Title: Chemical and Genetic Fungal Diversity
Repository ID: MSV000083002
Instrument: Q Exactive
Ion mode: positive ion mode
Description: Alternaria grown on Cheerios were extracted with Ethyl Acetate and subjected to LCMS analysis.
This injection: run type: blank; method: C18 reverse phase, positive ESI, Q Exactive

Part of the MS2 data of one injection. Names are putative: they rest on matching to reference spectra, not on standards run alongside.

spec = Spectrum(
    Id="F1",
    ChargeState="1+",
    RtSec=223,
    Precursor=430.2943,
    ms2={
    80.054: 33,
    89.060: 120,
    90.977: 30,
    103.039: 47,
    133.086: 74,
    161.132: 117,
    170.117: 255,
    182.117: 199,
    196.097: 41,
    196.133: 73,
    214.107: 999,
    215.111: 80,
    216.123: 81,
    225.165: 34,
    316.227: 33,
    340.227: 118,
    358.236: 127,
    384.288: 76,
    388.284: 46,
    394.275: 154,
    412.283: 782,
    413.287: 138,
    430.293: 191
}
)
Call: Level 3: C26H39NO4 | [M+H]+ | CCC(C)c1c(O)c(C(=O)C2C3C(C)CC(C)CC3C=CC2C2(C)OC2C)c(O)n1C or isomer.
Peaks: m/z 430.293 precursor; m/z 412.283 C26H38NO3+; m/z 394.275 C26H36NO2+; m/z 388.284 C24H38NO3+; m/z 384.288 C25H38NO2+; m/z 358.236 C22H32NO3+; m/z 340.227 C22H30NO2+; m/z 316.227 C20H30NO2+; m/z 214.107 C10H16NO4+; m/z 196.133 C11H18NO2+; m/z 196.097 C10H14NO3+; m/z 182.117 C10H16NO2+; m/z 170.117 C9H16NO2+; m/z 161.132 C12H17+

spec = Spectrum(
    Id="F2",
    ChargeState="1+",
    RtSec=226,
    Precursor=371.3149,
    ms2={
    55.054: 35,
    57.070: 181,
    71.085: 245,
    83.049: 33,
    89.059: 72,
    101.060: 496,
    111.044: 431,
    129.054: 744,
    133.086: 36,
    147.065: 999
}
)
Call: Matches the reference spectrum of Di(2-ethylhexyl) adipate. Formula C22H42O4, ion [M+H]+, structure C(CCC)C(CC)COC(=O)CCCCC(=O)OCC(CC)CCCC.
Peaks: m/z 147.065 C6H11O4+; m/z 129.054 C6H9O3+; m/z 111.044 C6H7O2+; m/z 101.060 C5H9O2+; m/z 71.085 C5H11+; m/z 57.070 C4H9+; m/z 55.054 C4H7+

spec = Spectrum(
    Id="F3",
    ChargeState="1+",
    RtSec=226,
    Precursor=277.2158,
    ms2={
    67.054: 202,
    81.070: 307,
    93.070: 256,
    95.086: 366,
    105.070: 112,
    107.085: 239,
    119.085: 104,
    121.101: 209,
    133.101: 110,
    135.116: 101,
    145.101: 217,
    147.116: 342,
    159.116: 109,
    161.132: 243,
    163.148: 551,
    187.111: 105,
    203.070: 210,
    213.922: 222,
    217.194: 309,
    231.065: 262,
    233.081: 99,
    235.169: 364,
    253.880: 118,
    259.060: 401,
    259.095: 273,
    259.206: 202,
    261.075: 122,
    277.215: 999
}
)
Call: Composition C18H29O2+; not identified further. Confidence 1.00.
Peaks: m/z 277.215 precursor; m/z 259.206 C18H27O+; m/z 235.169 C15H23O2+; m/z 217.194 C16H25+; m/z 163.148 C12H19+; m/z 161.132 C12H17+; m/z 159.116 C12H15+; m/z 147.116 C11H15+; m/z 145.101 C11H13+; m/z 135.116 C10H15+; m/z 133.101 C10H13+; m/z 121.101 C9H13+; m/z 119.085 C9H11+; m/z 107.085 C8H11+; m/z 105.070 C8H9+; m/z 95.086 C7H11+; m/z 93.070 C7H9+; m/z 81.070 C6H9+; m/z 67.054 C5H7+
